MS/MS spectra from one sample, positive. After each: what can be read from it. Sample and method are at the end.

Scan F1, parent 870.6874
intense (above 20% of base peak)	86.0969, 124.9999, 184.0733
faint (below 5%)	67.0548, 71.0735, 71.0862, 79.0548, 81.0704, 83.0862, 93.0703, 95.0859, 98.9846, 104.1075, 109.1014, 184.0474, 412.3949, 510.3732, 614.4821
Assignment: C50H97NO8P+; most likely C50H96NO8P as [M+H]+. No structure assigned. Confidence 0.98. Retention time: 4.2 min.
Assigned peaks: m/z 184.0733 C5H15NO4P+; m/z 124.9999 C2H6O4P+; m/z 86.0969 C5H12N+

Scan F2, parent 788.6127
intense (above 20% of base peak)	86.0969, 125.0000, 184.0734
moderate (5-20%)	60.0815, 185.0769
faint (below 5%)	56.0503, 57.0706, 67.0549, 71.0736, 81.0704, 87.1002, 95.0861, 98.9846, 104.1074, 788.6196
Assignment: PC 36:1, C44H86NO8P, [M+H]+; phosphatidylcholine by its class-specific fragments. Retention time: 4.2 min.
Assigned peaks: m/z 788.6196 C44H87NO8P+ precursor; m/z 184.0734 C5H15NO4P+; m/z 125.0000 C2H6O4P+; m/z 86.0969 C5H12N+; m/z 60.0815 C3H10N+

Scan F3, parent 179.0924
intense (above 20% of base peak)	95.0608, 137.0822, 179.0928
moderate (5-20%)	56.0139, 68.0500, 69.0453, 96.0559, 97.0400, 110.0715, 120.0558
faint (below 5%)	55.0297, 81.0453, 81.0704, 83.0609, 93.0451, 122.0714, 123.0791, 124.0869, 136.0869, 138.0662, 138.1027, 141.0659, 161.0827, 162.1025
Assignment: The ion is C8H11N4O+. Confidence 1.00. Retention time: 4.3 min.
Assigned peaks: m/z 179.0928 C8H11N4O+ precursor; m/z 138.0662 C6H8N3O+ (loss of C2H3N); m/z 137.0822 C6H9N4+ (loss of C2H2O); m/z 120.0558 C6H6N3+ (loss of C2H5NO); m/z 110.0715 C5H8N3+ (loss of C3H3NO); m/z 97.0400 C4H5N2O+ (loss of C4H6N2); m/z 96.0559 C4H6N3+ (loss of C4H5NO); m/z 95.0608 C5H7N2+ (loss of C3H4N2O); m/z 69.0453 C3H5N2+ (loss of C5H6N2O); m/z 68.0500 C4H6N+ (loss of C4H5N3O); m/z 56.0139 C2H2NO+ (loss of C6H9N3)

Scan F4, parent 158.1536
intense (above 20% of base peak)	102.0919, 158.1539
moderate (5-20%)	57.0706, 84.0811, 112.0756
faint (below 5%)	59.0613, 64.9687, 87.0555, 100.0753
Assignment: C9H20NO+; most likely C9H19NO as [M+H]+. No structure assigned. Confidence 0.93. Retention time: 4.3 min.
Ranked candidates for C9H19NO [M+H]+: 11% N,N-dibutylformamide, CCCCN(C=O)CCCC; 4% N-(2-methylpropyl)pentanamide, CCCCC(=O)NCC(C)C; 85% other
Assigned peaks: m/z 158.1539 C9H20NO+ precursor; m/z 102.0919 C5H12NO+ (loss of C4H8); m/z 100.0753 C5H10NO+ (loss of C4H10); m/z 84.0811 C5H10N+ (loss of C4H10O); m/z 57.0706 C4H9+ (loss of C5H11NO)

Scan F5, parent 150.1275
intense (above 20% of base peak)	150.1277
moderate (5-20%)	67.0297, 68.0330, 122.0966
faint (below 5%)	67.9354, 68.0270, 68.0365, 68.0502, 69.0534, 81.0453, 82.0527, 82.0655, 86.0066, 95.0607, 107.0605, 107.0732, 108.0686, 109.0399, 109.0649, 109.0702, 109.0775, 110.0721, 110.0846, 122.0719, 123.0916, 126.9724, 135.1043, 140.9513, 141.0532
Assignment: The ion is C10H16N+. Confidence 1.00. Retention time: 4.3 min.
Assigned peaks: m/z 150.1277 C10H16N+ precursor; m/z 122.0966 C8H12N+ (loss of C2H4); m/z 107.0732 C7H9N+•; m/z 82.0655 C5H8N+ (loss of C5H8); m/z 68.0502 C4H6N+ (loss of C6H10)

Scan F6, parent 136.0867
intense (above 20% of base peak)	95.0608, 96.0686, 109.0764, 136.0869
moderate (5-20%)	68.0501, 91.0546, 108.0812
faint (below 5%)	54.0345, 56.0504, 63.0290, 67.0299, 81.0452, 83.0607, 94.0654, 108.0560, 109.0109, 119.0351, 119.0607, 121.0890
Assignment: The ion is C7H10N3+. Confidence 1.00. Retention time: 4.3 min.
Assigned peaks: m/z 136.0869 C7H10N3+ precursor; m/z 119.0607 C7H7N2+ (loss of NH3); m/z 109.0764 C6H9N2+ (loss of HCN); m/z 108.0560 C5H6N3+ (loss of C2H4); m/z 95.0608 C5H7N2+ (loss of C2H3N); m/z 94.0654 C6H8N+ (loss of CH2N2); m/z 83.0607 C4H7N2+ (loss of C3H3N); m/z 81.0452 C4H5N2+ (loss of C3H5N); m/z 68.0501 C4H6N+ (loss of C3H4N2); m/z 67.0299 C3H3N2+ (loss of C4H7N); m/z 56.0504 C3H6N+ (loss of C4H4N2); m/z 54.0345 C3H4N+ (loss of C4H6N2)

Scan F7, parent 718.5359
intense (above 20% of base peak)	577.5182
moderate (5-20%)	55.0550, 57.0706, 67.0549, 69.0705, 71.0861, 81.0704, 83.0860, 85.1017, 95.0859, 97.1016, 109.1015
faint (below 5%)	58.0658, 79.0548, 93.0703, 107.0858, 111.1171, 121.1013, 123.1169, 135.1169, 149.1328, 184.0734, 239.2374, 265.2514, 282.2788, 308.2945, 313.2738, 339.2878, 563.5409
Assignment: PE 34:1, C39H76NO8P, [M+H]+; phosphatidylethanolamine by its class-specific fragments. Retention time: 4.4 min.
Assigned peaks: m/z 577.5182 C37H69O4+ (loss of C2H8NO4P); m/z 135.1169 C10H15+; m/z 121.1013 C9H13+; m/z 109.1015 C8H13+; m/z 97.1016 C7H13+; m/z 95.0859 C7H11+; m/z 93.0703 C7H9+; m/z 85.1017 C6H13+; m/z 83.0860 C6H11+; m/z 81.0704 C6H9+; m/z 79.0548 C6H7+; m/z 71.0861 C5H11+; m/z 69.0705 C5H9+; m/z 67.0549 C5H7+; m/z 57.0706 C4H9+; m/z 55.0550 C4H7+

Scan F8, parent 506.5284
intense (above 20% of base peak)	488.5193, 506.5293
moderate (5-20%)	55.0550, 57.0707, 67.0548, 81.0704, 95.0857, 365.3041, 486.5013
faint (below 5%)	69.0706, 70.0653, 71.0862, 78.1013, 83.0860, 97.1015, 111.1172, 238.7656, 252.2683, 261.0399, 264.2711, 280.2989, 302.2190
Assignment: Best ion formula, uncertain: C34H68NO+. Confidence 0.88. Retention time: 4.4 min.
Assigned peaks: m/z 506.5293 C34H68NO+ precursor; m/z 488.5193 C34H66N+ (loss of H2O); m/z 252.2683 C17H34N+; m/z 111.1172 C8H15+; m/z 97.1015 C7H13+; m/z 95.0857 C7H11+; m/z 83.0860 C6H11+; m/z 81.0704 C6H9+; m/z 71.0862 C5H11+; m/z 70.0653 C4H8N+; m/z 69.0706 C5H9+; m/z 67.0548 C5H7+; m/z 57.0707 C4H9+; m/z 55.0550 C4H7+

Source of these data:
Instrument: Q Exactive Plus
Sample: method: C8 column, positive mode, Q Exactive Plus; run type: blank
Study: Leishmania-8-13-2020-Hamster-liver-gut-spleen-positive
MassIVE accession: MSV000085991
